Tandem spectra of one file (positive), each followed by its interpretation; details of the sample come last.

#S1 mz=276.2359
strong (>30%): 259.2084 [C18H27O+ (NH3 lost)] 276.2351 [C18H30NO+ precursor]
medium (5-30%): 105.0710 [C8H9+ (C10H21NO lost)] 119.0867 [C9H11+ (C9H19NO lost)] 121.1024 [C9H13+ (C9H17NO lost)] 133.1029 [C10H13+ (C8H17NO lost)] 135.1183 [C10H15+ (C8H15NO lost)] 147.1184 [C11H15+ (C7H15NO lost)] 149.1340 [C11H17+ (C7H13NO lost)] 159.1185 [C12H15+ (C6H15NO lost)] 161.1342 [C12H17+ (C6H13NO lost)] 163.1497 [C12H19+ (C6H11NO lost)] 175.1499 [C13H19+ (C5H11NO lost)] 185.1344 231.2131 [C17H27+ (CH3NO lost)] 241.1977 [C18H25+ (H2O + NH3 lost)]
weak (<5%): 107.0868 [C8H11+ (C10H19NO lost)] 217.1978 [C16H25+ (C2H5NO lost)]
Annotation: The ion is C18H30NO+. Retention 2.9 min.

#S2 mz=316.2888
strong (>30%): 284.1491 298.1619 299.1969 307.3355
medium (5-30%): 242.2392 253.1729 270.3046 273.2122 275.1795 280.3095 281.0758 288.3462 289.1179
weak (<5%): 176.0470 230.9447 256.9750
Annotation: Not annotated. Retention 3.0 min.

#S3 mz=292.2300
strong (>30%): 275.2035 [C18H27O2+ (NH3 lost)] 292.2297 [C18H30NO2+ precursor]
medium (5-30%): 136.0770 [C8H10NO+ (C10H20O lost)] 149.0978 [C10H13O+ (C8H17NO lost)] 156.1034 [C8H14NO2+ (C10H16 lost)] 163.1136 [C11H15O+ (C7H15NO lost)] 165.1293 [C11H17O+ (C7H13NO lost)] 179.1445 [C12H19O+ (C6H11NO lost)] 247.2087 [C17H27O+ (CH3NO lost)] 257.1929 [C18H25O+ (H2O + NH3 lost)]
weak (<5%): 127.1138 [C8H15O+ (C10H15NO lost)] 159.1197 [C12H15+ (C6H15NO2 lost)] 170.1191 [C9H16NO2+ (C9H14 lost)] 177.1294 [C12H17O+ (C6H13NO lost)] 239.1826 [C18H23+ (2 H2O + NH3 lost)] 274.2191 [C18H28NO+ (H2O lost)]
Annotation: The ion is C18H30NO2+. Retention 3.1 min.

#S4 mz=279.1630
strong (>30%): 95.0865 [C7H11+ (C9H12O4 lost)] 109.1024 [C8H13+ (C8H10O4 lost)] 123.1180 [C9H15+ (C7H8O4 lost)] 149.0247 [C8H5O3+ (C8H18O lost)] 261.2235 262.2267
medium (5-30%): 90.9436 121.1016 [C9H13+ (C7H10O4 lost)] 135.1174 [C10H15+ (C6H8O4 lost)] 136.1218 137.1338 [C10H17+ (C6H6O4 lost)] 153.0909 163.1498 [C12H19+ (C4H4O4 lost)] 238.9460 243.2137 244.0614 252.0050
Annotation: Likely formula C16H22O4 ([M+H]+, ion C16H23O4+). Retention 3.2 min.
Possible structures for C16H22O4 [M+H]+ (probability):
  Dibutyl phthalate, CCCCOC(=O)c1ccccc1C(=O)OCCCC (0.30)
  Diisobutyl phthalate, CC(C)COC(=O)c1ccccc1C(=O)OCC(C)C (0.11)
  MEHP, CCCCC(CC)COC(=O)c1ccccc1C(=O)O (0.05)
  other (0.54)

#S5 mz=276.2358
strong (>30%): 259.2081 [C18H27O+ (NH3 lost)] 276.2349 [C18H30NO+ precursor]
medium (5-30%): 107.0867 [C8H11+ (C10H19NO lost)] 119.0866 [C9H11+ (C9H19NO lost)] 121.1022 [C9H13+ (C9H17NO lost)] 133.1026 [C10H13+ (C8H17NO lost)] 135.1181 [C10H15+ (C8H15NO lost)] 147.1183 [C11H15+ (C7H15NO lost)] 149.1341 [C11H17+ (C7H13NO lost)] 161.1340 [C12H17+ (C6H13NO lost)] 163.1499 [C12H19+ (C6H11NO lost)] 175.1499 [C13H19+ (C5H11NO lost)] 231.2119 [C17H27+ (CH3NO lost)] 241.1976 [C18H25+ (H2O + NH3 lost)]
weak (<5%): 95.0867 [C7H11+ (C11H19NO lost)] 105.0709 [C8H9+ (C10H21NO lost)] 159.1184 [C12H15+ (C6H15NO lost)] 173.1337 [C13H17+ (C5H13NO lost)]
Annotation: The ion is C18H30NO+. Retention 4.0 min.

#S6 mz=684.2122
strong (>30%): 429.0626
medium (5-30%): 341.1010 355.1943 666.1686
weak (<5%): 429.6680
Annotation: Unknown. Retention 4.3 min.

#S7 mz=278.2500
strong (>30%): 261.2240 [C18H29O+ (NH3 lost)] 278.2513 [C18H32NO+ precursor]
medium (5-30%): 95.0867 [C7H11+ (C11H21NO lost)] 109.1023 [C8H13+ (C10H19NO lost)] 123.1179 [C9H15+ (C9H17NO lost)] 149.1338 [C11H17+ (C7H15NO lost)] 163.1497 [C12H19+ (C6H13NO lost)] 177.1655 [C13H21+ (C5H11NO lost)] 243.2132 [C18H27+ (H2O + NH3 lost)] 246.1234
weak (<5%): 121.1022 [C9H13+ (C9H19NO lost)] 135.1179 [C10H15+ (C8H17NO lost)] 137.1336 [C10H17+ (C8H15NO lost)] 151.1490 [C11H19+ (C7H13NO lost)] 173.1345 187.1502 219.2139 [C16H27+ (C2H5NO lost)] 233.2290 [C17H29+ (CH3NO lost)]
Annotation: The ion is C18H32NO+. Retention 4.4 min.

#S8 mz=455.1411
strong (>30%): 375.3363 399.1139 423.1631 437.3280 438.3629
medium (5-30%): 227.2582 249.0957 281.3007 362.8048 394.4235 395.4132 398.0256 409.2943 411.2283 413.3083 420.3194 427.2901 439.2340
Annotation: Unknown. Retention 5.0 min.

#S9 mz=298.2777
strong (>30%): 95.0867 [C7H11+] 97.1024 [C7H13+] 109.1025 [C8H13+ (C10H23NO2 lost)] 111.1182 [C8H15+ (C10H21NO2 lost)] 123.1183 [C9H15+ (C9H21NO2 lost)] 137.1341 [C10H17+ (C8H19NO2 lost)] 141.1290 [C9H17O+ (C9H19NO lost)] 155.1449 [C10H19O+ (C8H17NO lost)] 245.2294 [C18H29+ (2 H2O + NH3 lost)] 253.2557 [C17H33O+ (CH3NO lost)] 263.2401 [C18H31O+ (H2O + NH3 lost)] 281.2508 [C18H33O2+ (NH3 lost)] 298.2778 [C18H36NO2+ precursor]
medium (5-30%): 151.1136 [C10H15O+ (C8H21NO lost)] 161.1344 [C12H17+ (C6H19NO2 lost)] 165.1294 179.1452 235.2448 [C17H31+ (CH5NO2 lost)]
Annotation: The ion is C18H36NO2+. Retention 5.2 min.

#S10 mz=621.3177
strong (>30%): 621.3163 [C33H51O7P2+ precursor]
medium (5-30%): 215.1449 [C15H19O+] 223.0543 271.2085 [C19H27O+] 279.1172 335.1804 433.1585 [C19H31O7P2+ (C14H20 lost)] 453.1274 [C21H27O7P2+ (C12H24 lost)] 509.1900 [C25H35O7P2+ (C8H16 lost)]
weak (<5%): 147.1185 [C11H15+] 159.0822 [C11H11O+] 193.0440 213.1664 [C16H21+] 243.1769 [C17H23O+] 245.0018 297.1306 377.0965 [C15H23O7P2+] 565.2545 [C29H43O7P2+ (C4H8 lost)]
Annotation: Likely formula C33H50O7P2 ([M+H]+, ion C33H51O7P2+). Likely class: Benzene and substituted derivatives. Retention 5.7 min.
Possible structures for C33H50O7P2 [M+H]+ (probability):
  CC(C)(C)c1ccc(OP2OCC3(CO2)COP(=O)(Oc2ccc(C(C)(C)C)cc2C(C)(C)C)OC3)c(C(C)(C)C)c1 (0.30)
  CC(C)(C)c1ccc(OP2(=O)OCC3(CO2)COP(=O)(c2ccc(C(C)(C)C)cc2C(C)(C)C)OC3)c(C(C)(C)C)c1 (in silico) (0.04)
  other (0.66)

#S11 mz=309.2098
strong (>30%): 253.1463 [C14H21O4+ (C4H8 lost)] 291.1988 [C18H27O3+ (H2O lost)] 309.2091 [C18H29O4+ precursor]
medium (5-30%): 133.1026 [C10H13+ (C8H16O4 lost)] 137.0611 [C8H9O2+ (C10H20O2 lost)] 161.0979 [C11H13O+ (C7H16O3 lost)] 169.0878 [C9H13O3+ (C9H16O lost)] 175.1135 [C12H15O+ (C6H14O3 lost)] 179.1086 [C11H15O2+ (C7H14O2 lost)] 193.1244 [C12H17O2+ (C6H12O2 lost)] 207.1402 [C13H19O2+ (C5H10O2 lost)] 221.1197 [C13H17O3+ (C5H12O lost)] 225.1507 [C13H21O3+ (C5H8O lost)] 235.1354 [C14H19O3+ (C4H10O lost)] 235.1721 [C15H23O2+ (C3H6O2 lost)] 277.1826 [C17H25O3+ (CH4O lost)]
Annotation: The ion is C18H29O4+. Retention 6.2 min.

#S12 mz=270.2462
strong (>30%): 95.0867 [C7H11+ (C9H21NO2 lost)] 97.1024 [C7H13+ (C9H19NO2 lost)] 109.1025 [C8H13+ (C8H19NO2 lost)] 111.1182 [C8H15+ (C8H17NO2 lost)] 123.1183 [C9H15+ (C7H17NO2 lost)] 135.1184 [C10H15+ (C6H17NO2 lost)] 207.2132 [C15H27+ (CH5NO2 lost)] 217.1976 [C16H25+ (2 H2O + NH3 lost)] 225.2239 [C15H29O+ (CH3NO lost)] 235.2083 [C16H27O+ (H2O + NH3 lost)] 253.2192 [C16H29O2+ (NH3 lost)] 270.2457 [C16H32NO2+ precursor]
medium (5-30%): 121.1026 [C9H13+ (C7H19NO2 lost)] 125.1339 [C9H17+ (C7H15NO2 lost)] 137.1340 [C10H17+ (C6H15NO2 lost)] 151.1498 [C11H19+ (C5H13NO2 lost)] 161.1343 252.2351 [C16H30NO+ (H2O lost)]
Annotation: The ion is C16H32NO2+. Retention 6.2 min.

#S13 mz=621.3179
strong (>30%): 621.3165 [C33H51O7P2+ precursor]
medium (5-30%): 215.1452 [C15H19O+] 223.0542 [C11H12O3P+] 271.2086 [C19H27O+] 279.1173 335.1805 433.1587 [C19H31O7P2+ (C14H20 lost)] 453.1274 [C21H27O7P2+ (C12H24 lost)] 509.1903 [C25H35O7P2+ (C8H16 lost)]
weak (<5%): 147.1185 [C11H15+] 159.0823 [C11H11O+] 193.0444 213.1660 [C16H21+] 243.1769 [C17H23O+] 245.0007 295.1132 377.0956 [C15H23O7P2+] 565.2558 [C29H43O7P2+ (C4H8 lost)]
Annotation: Likely formula C33H50O7P2 ([M+H]+, ion C33H51O7P2+). Likely class: Benzene and substituted derivatives. Retention 6.7 min.
Possible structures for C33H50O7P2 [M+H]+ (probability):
  CC(C)(C)c1ccc(OP2OCC3(CO2)COP(=O)(Oc2ccc(C(C)(C)C)cc2C(C)(C)C)OC3)c(C(C)(C)C)c1 (0.30)
  CC(C)(C)c1ccc(OP2(=O)OCC3(CO2)COP(=O)(c2ccc(C(C)(C)C)cc2C(C)(C)C)OC3)c(C(C)(C)C)c1 (in silico) (0.04)
  other (0.66)

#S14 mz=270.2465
strong (>30%): 253.2176 [C16H29O2+ (NH3 lost)]
medium (5-30%): 235.1584 252.2598
Annotation: The ion is C16H32NO2+. Retention 7.2 min.

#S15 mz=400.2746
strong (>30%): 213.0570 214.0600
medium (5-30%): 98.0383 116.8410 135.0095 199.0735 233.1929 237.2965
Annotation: No annotation. Retention 7.8 min.

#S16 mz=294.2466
strong (>30%): 277.2191 [C18H29O2+ (NH3 lost)]
medium (5-30%): 137.0976 [C9H13O+ (C9H19NO lost)] 141.1287 [C9H17O+ (C9H15NO lost)] 179.1447 [C12H19O+ (C6H13NO lost)] 193.1606 [C13H21O+ (C5H11NO lost)] 249.2238 [C17H29O+ (CH3NO lost)] 259.2083 [C18H27O+ (H2O + NH3 lost)] 294.2451 [C18H32NO2+ precursor]
weak (<5%): 154.1239 [C9H16NO+ (C9H16O lost)] 231.2127 [C17H27+ (CH5NO2 lost)] 241.1979 [C18H25+ (2 H2O + NH3 lost)]
Annotation: The ion is C18H32NO2+. Retention 7.8 min.

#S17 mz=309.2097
strong (>30%): 115.0402 [C5H7O3+ (C13H22O lost)] 221.1196 [C13H17O3+ (C5H12O lost)] 253.1462 [C14H21O4+ (C4H8 lost)] 309.2090 [C18H29O4+ precursor]
medium (5-30%): 165.0563 [C9H9O3+ (C9H20O lost)] 179.1085 [C11H15O2+ (C7H14O2 lost)] 193.1242 [C12H17O2+ (C6H12O2 lost)] 249.1877 [C16H25O2+ (C2H4O2 lost)] 277.1826 [C17H25O3+ (CH4O lost)]
weak (<5%): 197.0830 [C10H13O4+ (C8H16 lost)] 203.1087
Annotation: Likely formula C18H28O4 ([M+H]+, ion C18H29O4+). Retention 8.0 min.

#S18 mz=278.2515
strong (>30%): 243.2133 [C18H27+ (H2O + NH3 lost)] 261.2240 [C18H29O+ (NH3 lost)] 278.2508 [C18H32NO+ precursor]
medium (5-30%): 95.0866 [C7H11+ (C11H21NO lost)] 109.1023 [C8H13+ (C10H19NO lost)] 121.1025 [C9H13+ (C9H19NO lost)] 123.1181 [C9H15+ (C9H17NO lost)] 135.1182 [C10H15+ (C8H17NO lost)] 137.1339 [C10H17+ (C8H15NO lost)] 149.1341 [C11H17+ (C7H15NO lost)] 151.1498 [C11H19+ (C7H13NO lost)] 163.1498 [C12H19+ (C6H13NO lost)] 173.1346 177.1657 [C13H21+ (C5H11NO lost)] 233.2289 [C17H29+ (CH3NO lost)]
weak (<5%): 159.1185 161.1343 [C12H17+ (C6H15NO lost)] 187.1502
Annotation: The ion is C18H32NO+. Retention 8.1 min.

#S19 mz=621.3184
strong (>30%): 621.3162 [C33H51O7P2+ precursor]
medium (5-30%): 215.1450 [C15H19O+] 223.0543 [C11H12O3P+] 271.2086 [C19H27O+] 279.1173 335.1802 433.1584 [C19H31O7P2+ (C14H20 lost)] 453.1273 [C21H27O7P2+ (C12H24 lost)] 509.1900 [C25H35O7P2+ (C8H16 lost)]
weak (<5%): 147.1186 [C11H15+] 159.0820 [C11H11O+] 193.0430 213.1660 [C16H21+] 243.1770 [C17H23O+] 295.1132 377.0956 [C15H23O7P2+] 397.0645 [C17H19O7P2+] 565.2533 [C29H43O7P2+ (C4H8 lost)]
Annotation: Likely formula C33H50O7P2 ([M+H]+, ion C33H51O7P2+). Likely class: Benzene and substituted derivatives. Retention 8.7 min.
Possible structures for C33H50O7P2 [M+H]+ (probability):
  CC(C)(C)c1ccc(OP2OCC3(CO2)COP(=O)(Oc2ccc(C(C)(C)C)cc2C(C)(C)C)OC3)c(C(C)(C)C)c1 (0.30)
  CC(C)(C)c1ccc(OP2(=O)OCC3(CO2)COP(=O)(c2ccc(C(C)(C)C)cc2C(C)(C)C)OC3)c(C(C)(C)C)c1 (in silico) (0.04)
  other (0.66)

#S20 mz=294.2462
strong (>30%): 277.2191 [C18H29O2+ (NH3 lost)]
medium (5-30%): 119.0868 [C9H11+ (C9H21NO2 lost)] 165.0927 [C10H13O2+ (C8H19N lost)] 231.2130 [C17H27+ (CH5NO2 lost)] 249.2240 [C17H29O+ (CH3NO lost)] 259.2083 [C18H27O+ (H2O + NH3 lost)] 294.2461 [C18H32NO2+ precursor]
weak (<5%): 133.1026 [C10H13+ (C8H19NO2 lost)]
Annotation: The ion is C18H32NO2+. Retention 8.9 min.

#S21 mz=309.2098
strong (>30%): 115.0402 [C5H7O3+ (C13H22O lost)] 221.1196 [C13H17O3+ (C5H12O lost)] 253.1461 [C14H21O4+ (C4H8 lost)] 309.2090 [C18H29O4+ precursor]
medium (5-30%): 165.0563 [C9H9O3+ (C9H20O lost)] 175.1136 [C12H15O+ (C6H14O3 lost)] 193.1242 [C12H17O2+ (C6H12O2 lost)] 277.1826 [C17H25O3+ (CH4O lost)] 291.1986 [C18H27O3+ (H2O lost)]
weak (<5%): 133.1026 [C10H13+ (C8H16O4 lost)] 179.1085 [C11H15O2+ (C7H14O2 lost)] 197.0830 [C10H13O4+ (C8H16 lost)] 203.1087 235.1354 [C14H19O3+ (C4H10O lost)] 249.1876 [C16H25O2+ (C2H4O2 lost)]
Annotation: Likely formula C18H28O4 ([M+H]+, ion C18H29O4+). Retention 9.2 min.

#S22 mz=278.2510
strong (>30%): 243.2133 [C18H27+ (H2O + NH3 lost)] 261.2241 [C18H29O+ (NH3 lost)] 278.2509 [C18H32NO+ precursor]
medium (5-30%): 95.0866 [C7H11+ (C11H21NO lost)] 107.0867 [C8H11+ (C10H21NO lost)] 109.1024 [C8H13+ (C10H19NO lost)] 121.1025 [C9H13+ (C9H19NO lost)] 123.1181 [C9H15+ (C9H17NO lost)] 135.1182 [C10H15+ (C8H17NO lost)] 137.1338 [C10H17+ (C8H15NO lost)] 149.1340 [C11H17+ (C7H15NO lost)] 151.1497 [C11H19+ (C7H13NO lost)] 163.1498 [C12H19+ (C6H13NO lost)] 173.1344 177.1656 [C13H21+ (C5H11NO lost)] 187.1501 233.2287 [C17H29+ (CH3NO lost)]
weak (<5%): 147.1185 [C11H15+ (C7H17NO lost)]
Annotation: The ion is C18H32NO+. Retention 9.3 min.

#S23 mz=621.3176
strong (>30%): 621.3162 [C33H51O7P2+ precursor]
medium (5-30%): 215.1451 [C15H19O+] 223.0541 271.2085 [C19H27O+] 279.1173 335.1805 433.1585 [C19H31O7P2+ (C14H20 lost)] 453.1274 [C21H27O7P2+ (C12H24 lost)] 509.1904 [C25H35O7P2+ (C8H16 lost)]
weak (<5%): 147.1184 [C11H15+] 159.0824 [C11H11O+] 193.0428 213.1655 [C16H21+] 243.1769 [C17H23O+] 244.9992 [C5H11O7P2+] 297.1273 [C15H22O4P+] 377.0952 [C15H23O7P2+] 565.2521 [C29H43O7P2+ (C4H8 lost)]
Annotation: Likely formula C33H50O7P2 ([M+H]+, ion C33H51O7P2+). Likely class: Benzene and substituted derivatives. Retention 9.8 min.
Possible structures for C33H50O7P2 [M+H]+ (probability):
  CC(C)(C)c1ccc(OP2OCC3(CO2)COP(=O)(Oc2ccc(C(C)(C)C)cc2C(C)(C)C)OC3)c(C(C)(C)C)c1 (0.30)
  CC(C)(C)c1ccc(OP2(=O)OCC3(CO2)COP(=O)(c2ccc(C(C)(C)C)cc2C(C)(C)C)OC3)c(C(C)(C)C)c1 (in silico) (0.04)
  other (0.66)

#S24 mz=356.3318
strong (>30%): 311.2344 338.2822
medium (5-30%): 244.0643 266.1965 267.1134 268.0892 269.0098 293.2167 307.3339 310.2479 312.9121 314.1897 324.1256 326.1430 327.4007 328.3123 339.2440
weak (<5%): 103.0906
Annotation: Unassigned. Retention 10.7 min.

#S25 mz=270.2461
strong (>30%): 95.0867 [C7H11+ (C9H21NO2 lost)] 109.1025 [C8H13+ (C8H19NO2 lost)] 123.1183 [C9H15+ (C7H17NO2 lost)] 137.1340 [C10H17+ (C6H15NO2 lost)] 141.1290 [C9H17O+ (C7H15NO lost)] 207.2132 [C15H27+ (CH5NO2 lost)] 217.1976 [C16H25+ (2 H2O + NH3 lost)] 235.2084 [C16H27O+ (H2O + NH3 lost)] 253.2193 [C16H29O2+ (NH3 lost)] 270.2456 [C16H32NO2+ precursor]
medium (5-30%): 97.1024 [C7H13+ (C9H19NO2 lost)] 111.1182 [C8H15+ (C8H17NO2 lost)] 121.1026 [C9H13+ (C7H19NO2 lost)] 125.1340 [C9H17+ (C7H15NO2 lost)] 135.1184 [C10H15+ (C6H17NO2 lost)] 147.1186 [C11H15+ (C5H17NO2 lost)] 151.1499 [C11H19+ (C5H13NO2 lost)] 161.1344
Annotation: The ion is C16H32NO2+. Retention 10.8 min.

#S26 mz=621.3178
strong (>30%): 621.3162 [C33H51O7P2+ precursor]
medium (5-30%): 215.1451 [C15H19O+] 223.0542 [C11H12O3P+] 271.2084 [C19H27O+] 279.1172 335.1803 433.1584 [C19H31O7P2+ (C14H20 lost)] 453.1272 [C21H27O7P2+ (C12H24 lost)] 509.1902 [C25H35O7P2+ (C8H16 lost)]
weak (<5%): 147.1183 [C11H15+] 159.0822 [C11H11O+] 193.0429 213.1661 [C16H21+] 241.1975 [C18H25+] 243.1765 [C17H23O+] 245.0000 377.0957 [C15H23O7P2+] 565.2545 [C29H43O7P2+ (C4H8 lost)]
Annotation: Likely formula C33H50O7P2 ([M+H]+, ion C33H51O7P2+). Likely class: Benzene and substituted derivatives. Retention 10.9 min.
Possible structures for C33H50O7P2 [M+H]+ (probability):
  CC(C)(C)c1ccc(OP2OCC3(CO2)COP(=O)(Oc2ccc(C(C)(C)C)cc2C(C)(C)C)OC3)c(C(C)(C)C)c1 (0.30)
  CC(C)(C)c1ccc(OP2(=O)OCC3(CO2)COP(=O)(c2ccc(C(C)(C)C)cc2C(C)(C)C)OC3)c(C(C)(C)C)c1 (in silico) (0.04)
  other (0.66)

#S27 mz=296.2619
strong (>30%): 261.2241 [C18H29O+ (H2O + NH3 lost)] 279.2350 [C18H31O2+ (NH3 lost)]
medium (5-30%): 95.0866 [C7H11+] 97.1023 [C7H13+ (C11H21NO2 lost)] 107.0867 [C8H11+ (C10H23NO2 lost)] 109.1024 [C8H13+ (C10H21NO2 lost)] 121.1025 [C9H13+ (C9H21NO2 lost)] 123.1182 [C9H15+ (C9H19NO2 lost)] 133.1026 [C10H13+ (C8H21NO2 lost)] 135.1183 [C10H15+ (C8H19NO2 lost)] 139.1132 [C9H15O+ (C9H19NO lost)] 147.1185 [C11H15+ (C7H19NO2 lost)] 149.1341 [C11H17+ (C7H17NO2 lost)] 161.1342 [C12H17+ (C6H17NO2 lost)] 165.1293 [C11H17O+ (C7H17NO lost)] 189.1657 243.2133 [C18H27+ (2 H2O + NH3 lost)] 296.2616 [C18H34NO2+ precursor]
Annotation: The ion is C18H34NO2+. Likely class: Fatty Acyls. Retention 11.0 min.

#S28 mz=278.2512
strong (>30%): 95.0866 [C7H11+ (C11H21NO lost)] 109.1024 [C8H13+ (C10H19NO lost)] 243.2134 [C18H27+ (H2O + NH3 lost)] 261.2241 [C18H29O+ (NH3 lost)] 278.2509 [C18H32NO+ precursor]
medium (5-30%): 107.0868 [C8H11+ (C10H21NO lost)] 121.1025 [C9H13+ (C9H19NO lost)] 123.1181 [C9H15+ (C9H17NO lost)] 135.1183 [C10H15+ (C8H17NO lost)] 137.1339 [C10H17+ (C8H15NO lost)] 147.1184 [C11H15+ (C7H17NO lost)] 149.1340 [C11H17+ (C7H15NO lost)] 151.1497 [C11H19+ (C7H13NO lost)] 161.1342 [C12H17+ (C6H15NO lost)] 163.1499 [C12H19+ (C6H13NO lost)] 173.1343 177.1657 [C13H21+ (C5H11NO lost)] 233.2288 [C17H29+ (CH3NO lost)]
Annotation: The ion is C18H32NO+. Retention 11.0 min.

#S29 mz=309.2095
strong (>30%): 115.0402 [C5H7O3+ (C13H22O lost)] 221.1195 [C13H17O3+ (C5H12O lost)] 253.1461 [C14H21O4+ (C4H8 lost)] 309.2089 [C18H29O4+ precursor]
medium (5-30%): 165.0562 [C9H9O3+ (C9H20O lost)] 175.1135 [C12H15O+ (C6H14O3 lost)] 193.1242 [C12H17O2+ (C6H12O2 lost)] 277.1825 [C17H25O3+ (CH4O lost)]
weak (<5%): 179.1084 [C11H15O2+ (C7H14O2 lost)] 197.0829 [C10H13O4+ (C8H16 lost)] 203.1087
Annotation: Likely formula C18H28O4 ([M+H]+, ion C18H29O4+). Retention 11.8 min.

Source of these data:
Organism or sample type: Mus musculus
Instrument: LTQ Orbitrap Velos
Preparation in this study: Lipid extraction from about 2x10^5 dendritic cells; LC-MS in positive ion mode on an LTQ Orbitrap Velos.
Sample metadata: method: lipidomics, positive mode, LTQ Orbitrap Velos; treatment: mock inoculum; material: dendritic cells; time: 8 h
Study: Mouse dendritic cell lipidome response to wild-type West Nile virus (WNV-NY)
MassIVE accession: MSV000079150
